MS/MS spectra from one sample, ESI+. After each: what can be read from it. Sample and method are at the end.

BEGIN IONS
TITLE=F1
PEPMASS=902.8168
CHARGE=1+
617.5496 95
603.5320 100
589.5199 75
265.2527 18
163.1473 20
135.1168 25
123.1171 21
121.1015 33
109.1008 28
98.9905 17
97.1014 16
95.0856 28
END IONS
Lipid: TG 54:3 (C57H104O6, [M+NH4]+). RT = 1307 s Energy setting: 30.
Peaks: 95.0856 C7H11+ | 97.1014 C7H13+ | 109.1008 C8H13+ | 121.1015 C9H13+ | 123.1171 C9H15+ | 135.1168 C10H15+ | 163.1473 C12H19+ | 265.2527 C18H33O+ | 603.5320 C39H71O4+ | 617.5496 C40H73O4+

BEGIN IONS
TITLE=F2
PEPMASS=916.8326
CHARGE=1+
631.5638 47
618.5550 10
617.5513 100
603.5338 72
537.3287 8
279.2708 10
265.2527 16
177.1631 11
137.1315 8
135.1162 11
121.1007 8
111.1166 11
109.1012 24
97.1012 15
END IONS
triacylglycerol; TG 55:3; C58H106O6; [M+NH4]+. RT = 1306 s Energy setting: 30.
Peaks: 97.1012 C7H13+ | 109.1012 C8H13+ | 111.1166 C8H15+ | 121.1007 C9H13+ | 135.1162 C10H15+ | 137.1315 C10H17+ | 177.1631 C13H21+ | 265.2527 C18H33O+ | 603.5338 C39H71O4+ | 631.5638 C41H75O4+

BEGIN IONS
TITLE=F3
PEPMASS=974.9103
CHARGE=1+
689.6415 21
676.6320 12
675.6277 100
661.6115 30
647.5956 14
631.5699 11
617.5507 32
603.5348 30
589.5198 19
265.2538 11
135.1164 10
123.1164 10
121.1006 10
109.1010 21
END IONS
Level 3: TG 59:2 | C62H116O6 | [M+NH4]+. Only the total of carbons and double bonds is known. RT = 1302 s Energy setting: 30.
Peaks: 109.1010 C8H13+ | 121.1006 C9H13+ | 123.1164 C9H15+ | 135.1164 C10H15+ | 603.5348 C39H71O4+ | 617.5507 C40H73O4+ | 647.5956 C42H79O4+ | 661.6115 C43H81O4+ | 675.6277 C44H83O4+ | 689.6415 C45H85O4+

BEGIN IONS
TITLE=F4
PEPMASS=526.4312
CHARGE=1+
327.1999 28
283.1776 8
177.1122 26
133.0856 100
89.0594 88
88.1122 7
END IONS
Likely formula C27H56O8 ([M+NH4]+, ion C27H60NO8+). Class: Organooxygen compounds. RT = 1306 s Energy setting: 30.
Possible structures for C27H56O8 [M+NH4]+ (probability): 0.19 CCCCCCCCCCCCCOCCOCCOCCOCCOCCOCCOCCO | 0.10 CCCCCCCCCCCC(C)OCCOCCOCCOCCOCCOCCOCCO (in silico) | 0.71 none of these
Peaks: 327.1999 C14H31O8+

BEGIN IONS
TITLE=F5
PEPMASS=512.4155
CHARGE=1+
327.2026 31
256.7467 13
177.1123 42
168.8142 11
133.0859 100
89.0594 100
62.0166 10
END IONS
Likely formula C26H54O8 ([M+NH4]+, ion C26H58NO8+). Class: Organooxygen compounds. RT = 1303 s Energy setting: 30.
Possible structures for C26H54O8 [M+NH4]+ (probability): 0.30 Dodecylheptaglycol, CCCCCCCCCCCCOCCOCCOCCOCCOCCOCCOCCO | 0.05 CCCCCCCCCCC(C)OCCOCCOCCOCCOCCOCCOCCO (in silico) | 0.65 none of these
Peaks: 89.0594 C4H9O2+ | 133.0859 C6H13O3+ | 177.1123 C8H17O4+

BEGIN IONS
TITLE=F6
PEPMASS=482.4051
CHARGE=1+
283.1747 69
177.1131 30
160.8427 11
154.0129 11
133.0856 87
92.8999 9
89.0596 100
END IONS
Likely formula C25H52O7 ([M+NH4]+, ion C25H56NO7+). Class: Organooxygen compounds. RT = 1307 s Energy setting: 30.
Possible structures for C25H52O7 [M+NH4]+ (probability): 0.28 CCCCCCCCCCCCCOCCOCCOCCOCCOCCOCCO | 0.06 CCCCCCCCCCCC(C)OCCOCCOCCOCCOCCOCCO (in silico) | 0.66 none of these
Peaks: 283.1747 C12H27O7+

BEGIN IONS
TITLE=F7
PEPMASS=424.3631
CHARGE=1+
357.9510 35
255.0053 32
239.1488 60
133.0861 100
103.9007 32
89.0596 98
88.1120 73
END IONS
Ion formula C22H50NO6+; adduct and structure open. Class: Organooxygen compounds. RT = 1305 s Energy setting: 30.
Peaks: 239.1488 C10H23O6+

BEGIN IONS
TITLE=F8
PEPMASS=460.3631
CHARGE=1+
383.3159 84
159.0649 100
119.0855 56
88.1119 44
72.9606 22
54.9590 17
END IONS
Ion formula C25H50NO6+; adduct and structure open. RT = 1303 s Energy setting: 30.
Peaks: 119.0855 C9H11+ | 159.0649 C7H11O4+ | 383.3159 C23H43O4+ (loss of C2H7NO2)

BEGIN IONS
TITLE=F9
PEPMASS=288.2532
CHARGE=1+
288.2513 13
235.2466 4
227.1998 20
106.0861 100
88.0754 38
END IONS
[M+H]+ of C16H33NO3: Lauryl diethanolamide, CCCCCCCCCCCC(=O)N(CCO)CCO, or an isomer much like it. Class: Fatty Acyls. RT = 1305 s Energy setting: 30.
Possible structures for C16H33NO3 [M+H]+ (probability): 0.16 Lauryl diethanolamide, CCCCCCCCCCCC(=O)N(CCO)CCO | 0.84 none of these
Peaks: 88.0754 C4H10NO+ | 106.0861 C4H12NO2+ | 227.1998 C14H27O2+ (loss of C2H7NO) | 288.2513 C16H34NO3+ (precursor)

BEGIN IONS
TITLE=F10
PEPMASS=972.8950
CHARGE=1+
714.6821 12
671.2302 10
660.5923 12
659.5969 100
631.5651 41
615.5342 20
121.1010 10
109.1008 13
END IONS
triacylglycerol; TG 59:3; C62H114O6; [M+NH4]+. Sum composition; the individual chains are not resolved. RT = 1303 s Energy setting: 30.
Peaks: 109.1008 C8H13+ | 121.1010 C9H13+ | 615.5342 C40H71O4+ | 631.5651 C41H75O4+ | 659.5969 C43H79O4+ | 660.5923 C42H78NO4+

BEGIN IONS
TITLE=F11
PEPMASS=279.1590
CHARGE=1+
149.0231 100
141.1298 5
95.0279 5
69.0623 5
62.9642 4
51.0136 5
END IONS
Ion formula C16H23O4+; adduct and structure open. Class: Benzene and substituted derivatives. RT = 1304 s Energy setting: 30.
Possible structures for C16H22O4 [M+H]+ (probability): 0.15 Dibutyl phthalate, CCCCOC(=O)c1ccccc1C(=O)OCCCC | 0.05 Diisobutyl phthalate, CC(C)COC(=O)c1ccccc1C(=O)OCC(C)C | 0.05 Octyl hydrogen phthalate, CCCCCCCCOC(=O)c1ccccc1C(=O)O | 0.75 none of these
Peaks: 149.0231 C8H5O3+

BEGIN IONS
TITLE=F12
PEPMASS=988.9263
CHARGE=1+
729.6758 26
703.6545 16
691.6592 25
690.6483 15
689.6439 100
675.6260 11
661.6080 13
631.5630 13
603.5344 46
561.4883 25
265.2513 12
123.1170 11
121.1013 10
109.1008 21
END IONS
Level 3: TG 60:2 | C63H118O6 | [M+NH4]+. RT = 1305 s Energy setting: 30.
Peaks: 109.1008 C8H13+ | 121.1013 C9H13+ | 123.1170 C9H15+ | 265.2513 C18H33O+ | 603.5344 C39H71O4+ | 631.5630 C41H75O4+ | 675.6260 C44H83O4+ | 689.6439 C45H85O4+ | 691.6592 C45H87O4+ | 729.6758 C48H89O4+

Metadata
Species: Caenorhabditis elegans
Mass spectrometer: Thermo Orbitrap ID-X Tribrid
Sample metadata: genotype: osm-8(dr170) ptr-23(dr180) double mutant; material: whole worms (day 1 adults); medium: NGM plates with OP50, 51 mM NaCl; time: day 1 adult; method: positive mode lipidomics, C18; sample source: C.Elegans tissue
Project: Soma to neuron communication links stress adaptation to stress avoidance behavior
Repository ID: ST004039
